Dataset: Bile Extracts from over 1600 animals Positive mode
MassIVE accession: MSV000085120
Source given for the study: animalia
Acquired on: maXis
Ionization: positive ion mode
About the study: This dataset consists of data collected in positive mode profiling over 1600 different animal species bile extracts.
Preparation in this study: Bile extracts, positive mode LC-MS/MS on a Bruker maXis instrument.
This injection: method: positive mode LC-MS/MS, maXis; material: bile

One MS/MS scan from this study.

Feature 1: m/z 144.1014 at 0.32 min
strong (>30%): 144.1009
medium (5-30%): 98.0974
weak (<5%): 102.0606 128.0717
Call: Ion formula C7H14NO2+; adduct and structure open. Estimated probability 0.99.
Peak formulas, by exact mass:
144.1009 C7H14NO2+ precursor
128.0717 C6H10NO2+ loss of CH4
98.0974 C6H12N+ loss of CH2O2
